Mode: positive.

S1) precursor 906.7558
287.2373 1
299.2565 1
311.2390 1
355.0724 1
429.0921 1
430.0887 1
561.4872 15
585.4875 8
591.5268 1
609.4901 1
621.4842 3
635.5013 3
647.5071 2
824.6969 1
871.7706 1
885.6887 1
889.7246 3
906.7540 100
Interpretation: Lipid: TG 55:8 (C58H96O6, [M+NH4]+). tR 10.0 min.
Assigned peaks: 287.2373 C20H31O+ | 299.2565 C18H35O3+ | 561.4872 C36H65O4+ | 585.4875 C38H65O4+ | 609.4901 C40H65O4+ | 621.4842 C41H65O4+ | 635.5013 C42H67O4+ | 889.7246 C58H97O6+ loss of NH3 | 906.7540 precursor

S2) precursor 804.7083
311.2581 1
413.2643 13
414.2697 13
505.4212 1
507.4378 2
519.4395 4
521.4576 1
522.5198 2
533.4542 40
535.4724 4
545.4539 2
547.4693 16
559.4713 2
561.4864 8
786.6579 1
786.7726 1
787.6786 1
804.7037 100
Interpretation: triacylglycerol; TG 47:3; C50H90O6; [M+NH4]+. tR 9.8 min.
Assigned peaks: 507.4378 C32H59O4+ | 519.4395 C33H59O4+ | 533.4542 C34H61O4+ | 535.4724 C34H63O4+ | 545.4539 C35H61O4+ | 547.4693 C35H63O4+ | 559.4713 C36H63O4+ | 561.4864 C36H65O4+ | 804.7037 precursor

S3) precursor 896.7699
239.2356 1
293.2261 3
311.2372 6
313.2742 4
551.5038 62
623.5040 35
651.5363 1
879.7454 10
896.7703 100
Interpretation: Level 3: TG 54:6 | C57H98O6 | [M+NH4]+. tR 10.3 min.
Assigned peaks: 293.2261 C22H29+ | 311.2372 C22H31O+ | 313.2742 C19H37O3+ | 551.5038 C35H67O4+ | 623.5040 C41H67O4+ | 879.7454 C57H99O6+ loss of NH3 | 896.7703 precursor

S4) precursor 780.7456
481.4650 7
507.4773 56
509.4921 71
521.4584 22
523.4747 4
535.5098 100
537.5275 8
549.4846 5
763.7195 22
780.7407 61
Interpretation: Likely formula C49H94O5 ([M+NH4]+, ion C49H98NO5+). Class: Glycerolipids. tR 10.4 min.
Assigned peaks: 507.4773 C33H63O3+ | 509.4921 C33H65O3+ | 535.5098 C35H67O3+ | 763.7195 C49H95O5+ loss of NH3 | 780.7407 precursor

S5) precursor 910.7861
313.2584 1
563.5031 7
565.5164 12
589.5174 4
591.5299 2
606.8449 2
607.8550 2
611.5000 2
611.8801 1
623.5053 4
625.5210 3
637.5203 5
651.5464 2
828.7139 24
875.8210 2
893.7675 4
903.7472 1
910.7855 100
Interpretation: Level 3: TG 55:6 | C58H100O6 | [M+NH4]+. Only the total of carbons and double bonds is known. tR 10.3 min.
Assigned peaks: 563.5031 C36H67O4+ | 565.5164 C36H69O4+ | 589.5174 C38H69O4+ | 611.5000 C40H67O4+ | 623.5053 C41H67O4+ | 625.5210 C41H69O4+ | 637.5203 C42H69O4+ | 910.7855 precursor

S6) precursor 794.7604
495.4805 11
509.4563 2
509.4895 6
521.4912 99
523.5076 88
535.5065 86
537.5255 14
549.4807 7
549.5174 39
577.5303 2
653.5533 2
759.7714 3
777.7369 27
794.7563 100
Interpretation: Likely formula C50H96O5 ([M+NH4]+, ion C50H100NO5+). Class: Glycerolipids. tR 10.6 min.
Assigned peaks: 509.4895 C33H65O3+ | 521.4912 C34H65O3+ | 523.5076 C34H67O3+ | 535.5065 C35H67O3+ | 537.5255 C35H69O3+ | 794.7563 precursor

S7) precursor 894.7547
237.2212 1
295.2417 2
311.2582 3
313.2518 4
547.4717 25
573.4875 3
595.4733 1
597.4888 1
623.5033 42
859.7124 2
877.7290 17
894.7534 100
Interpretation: triacylglycerol; TG 54:7; C57H96O6; [M+NH4]+. Sum composition; the individual chains are not resolved. tR 9.9 min.
Assigned peaks: 311.2582 C19H35O3+ | 313.2518 C22H33O+ | 547.4717 C35H63O4+ | 573.4875 C37H65O4+ | 623.5033 C41H67O4+ | 877.7290 C57H97O6+ loss of NH3 | 894.7534 precursor

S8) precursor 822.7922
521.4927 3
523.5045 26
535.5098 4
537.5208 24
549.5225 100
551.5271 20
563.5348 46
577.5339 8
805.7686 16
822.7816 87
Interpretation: Best ion formula, uncertain: C52H104NO5+. tR 10.8 min.
Assigned peaks: 537.5208 C35H69O3+ | 549.5225 C36H69O3+ | 822.7816 precursor

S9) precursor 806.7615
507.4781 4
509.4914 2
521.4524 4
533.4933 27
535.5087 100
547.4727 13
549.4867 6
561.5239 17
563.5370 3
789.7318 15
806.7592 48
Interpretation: Best ion formula, uncertain: C51H100NO5+. tR 10.5 min.
Assigned peaks: 507.4781 C33H63O3+ | 533.4933 C35H65O3+ | 535.5087 C35H67O3+ | 549.4867 C35H65O4+ | 561.5239 C37H69O3+ | 789.7318 C51H97O5+ loss of NH3 | 806.7592 precursor

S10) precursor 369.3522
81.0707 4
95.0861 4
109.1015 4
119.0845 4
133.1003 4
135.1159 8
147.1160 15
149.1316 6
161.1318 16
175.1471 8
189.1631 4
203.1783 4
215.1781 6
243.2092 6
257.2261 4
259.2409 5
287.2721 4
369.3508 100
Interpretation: Composition C27H45+; not identified further. Class: Steroids and steroid derivatives. tR 11.1 min.
Assigned peaks: 81.0707 C6H9+ | 95.0861 C7H11+ | 109.1015 C8H13+ | 119.0845 C9H11+ | 133.1003 C10H13+ | 135.1159 C10H15+ | 147.1160 C11H15+ | 149.1316 C11H17+ | 161.1318 C12H17+ | 175.1471 C13H19+ | 189.1631 C14H21+ | 203.1783 C15H23+ | 215.1781 C16H23+ | 243.2092 C18H27+ | 257.2261 C19H29+ | 259.2409 C19H31+ | 287.2721 C21H35+ loss of C6H10 | 369.3508 precursor

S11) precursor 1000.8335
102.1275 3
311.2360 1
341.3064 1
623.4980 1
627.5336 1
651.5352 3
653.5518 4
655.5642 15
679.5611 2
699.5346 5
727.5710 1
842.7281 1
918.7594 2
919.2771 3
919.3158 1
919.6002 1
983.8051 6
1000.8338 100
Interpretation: Composition C65H110NO6+; not identified further. Class: Glycerolipids. tR 10.4 min.
Assigned peaks: 311.2360 C22H31O+ | 341.3064 C21H41O3+ | 627.5336 C41H71O4+ | 651.5352 C43H71O4+ | 655.5642 C43H75O4+ | 679.5611 C45H75O4+ | 699.5346 C47H71O4+ | 983.8051 C65H107O6+ loss of NH3 | 1000.8338 precursor

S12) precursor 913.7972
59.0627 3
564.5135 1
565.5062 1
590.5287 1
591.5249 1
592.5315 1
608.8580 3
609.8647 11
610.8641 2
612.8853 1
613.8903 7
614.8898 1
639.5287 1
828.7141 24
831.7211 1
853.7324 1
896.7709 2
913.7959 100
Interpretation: Composition C57H105N2O6+; not identified further. Another ion of the same compound would help confirm this. tR 10.3 min.
Assigned peaks: 565.5062 C38H65N2O+ | 896.7709 C57H102NO6+ loss of NH3 | 913.7959 precursor

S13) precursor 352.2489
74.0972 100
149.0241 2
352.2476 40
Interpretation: Composition C20H34NO4+; not identified further. tR 11.3 min.
Assigned peaks: 74.0972 C4H12N+ | 352.2476 precursor

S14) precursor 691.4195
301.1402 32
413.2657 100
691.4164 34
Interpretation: Composition C40H60NaO8+; not identified further. tR 11.3 min.
Assigned peaks: 301.1402 C16H22NaO4+ | 691.4164 precursor

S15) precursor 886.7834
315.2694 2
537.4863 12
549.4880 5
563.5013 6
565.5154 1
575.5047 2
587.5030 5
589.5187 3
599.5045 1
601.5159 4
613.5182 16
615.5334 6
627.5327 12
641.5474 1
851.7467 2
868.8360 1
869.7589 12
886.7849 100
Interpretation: Lipid: TG 53:4 (C56H100O6, [M+NH4]+). tR 10.3 min.
Assigned peaks: 315.2694 C22H35O+ | 537.4863 C34H65O4+ | 549.4880 C35H65O4+ | 563.5013 C36H67O4+ | 565.5154 C36H69O4+ | 575.5047 C37H67O4+ | 587.5030 C38H67O4+ | 589.5187 C38H69O4+ | 599.5045 C39H67O4+ | 601.5159 C39H69O4+ | 613.5182 C40H69O4+ | 615.5334 C40H71O4+ | 627.5327 C41H71O4+ | 641.5474 C42H73O4+ | 851.7467 C56H99O5+ loss of H2O + NH3 | 869.7589 C56H101O6+ loss of NH3 | 886.7849 precursor

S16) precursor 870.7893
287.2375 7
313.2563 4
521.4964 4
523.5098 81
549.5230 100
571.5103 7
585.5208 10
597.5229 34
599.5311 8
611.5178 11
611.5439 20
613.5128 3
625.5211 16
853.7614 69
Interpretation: Likely formula C56H100O5 ([M+NH4]+, ion C56H104NO5+). Class: Glycerolipids. tR 10.6 min.
Assigned peaks: 287.2375 C20H31O+ | 523.5098 C34H67O3+ | 549.5230 C36H69O3+ | 571.5103 C38H67O3+ | 585.5208 C39H69O3+ | 597.5229 C40H69O3+ | 853.7614 C56H101O5+ loss of NH3

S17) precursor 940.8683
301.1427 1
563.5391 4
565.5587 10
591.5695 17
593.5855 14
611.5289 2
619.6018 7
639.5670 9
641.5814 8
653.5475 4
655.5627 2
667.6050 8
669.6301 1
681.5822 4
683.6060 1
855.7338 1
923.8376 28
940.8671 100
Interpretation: Composition C61H114NO5+; not identified further. Class: Glycerolipids. tR 11.1 min.
Assigned peaks: 563.5391 C37H71O3+ | 565.5587 C40H71N+• | 591.5695 C39H75O3+ | 593.5855 C39H77O3+ | 619.6018 C41H79O3+ | 639.5670 C43H75O3+ | 655.5627 C43H75O4+ | 667.6050 C45H79O3+ | 923.8376 C61H111O5+ loss of NH3 | 940.8671 precursor

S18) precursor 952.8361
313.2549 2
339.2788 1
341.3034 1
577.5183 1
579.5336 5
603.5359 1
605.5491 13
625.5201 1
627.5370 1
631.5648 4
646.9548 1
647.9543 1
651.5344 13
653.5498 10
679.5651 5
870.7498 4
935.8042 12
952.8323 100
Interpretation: Composition C61H110NO6+; not identified further. Class: Glycerolipids. tR 10.6 min.
Assigned peaks: 341.3034 C21H41O3+ | 577.5183 C37H69O4+ | 579.5336 C37H71O4+ | 603.5359 C39H71O4+ | 605.5491 C39H73O4+ | 625.5201 C41H69O4+ | 627.5370 C41H71O4+ | 631.5648 C41H75O4+ | 651.5344 C43H71O4+ | 653.5498 C43H73O4+ | 679.5651 C45H75O4+ | 870.7498 C55H100NO6+ loss of C6H10 | 935.8042 C61H107O6+ loss of NH3 | 952.8323 precursor

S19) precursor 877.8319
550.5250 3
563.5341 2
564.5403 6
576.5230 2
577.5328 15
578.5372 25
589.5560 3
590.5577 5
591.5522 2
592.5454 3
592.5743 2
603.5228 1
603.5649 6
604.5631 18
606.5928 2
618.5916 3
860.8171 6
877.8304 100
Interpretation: Composition C55H109N2O5+; not identified further. Another ion of the same compound would help confirm this. tR 11.0 min.
Assigned peaks: 577.5328 C36H69N2O3+ | 589.5560 C39H73O3+ | 603.5649 C35H75N2O5+ | 604.5631 C39H74NO3+ | 877.8304 precursor

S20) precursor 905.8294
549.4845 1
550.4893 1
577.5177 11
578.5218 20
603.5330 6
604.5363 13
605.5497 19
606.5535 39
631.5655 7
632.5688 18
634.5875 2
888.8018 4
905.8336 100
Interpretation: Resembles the [M+NH4]+ spectrum of TG 52:2 (m/z 876.8015); the precursor differs by +CH3N. So [M+NH4]+ of C56H105NO6. Treat the relationship as a lead only. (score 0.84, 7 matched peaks). tR 10.7 min.
Assigned peaks: 605.5497 C39H73O4+ | 631.5655 C41H75O4+ | 905.8336 precursor

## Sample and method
Organism: Mus musculus
Method: QTOF positive mode
Treatment: adipocyte conditioned medium, BSA
Genotype: wild type
Material: macrophages
Title: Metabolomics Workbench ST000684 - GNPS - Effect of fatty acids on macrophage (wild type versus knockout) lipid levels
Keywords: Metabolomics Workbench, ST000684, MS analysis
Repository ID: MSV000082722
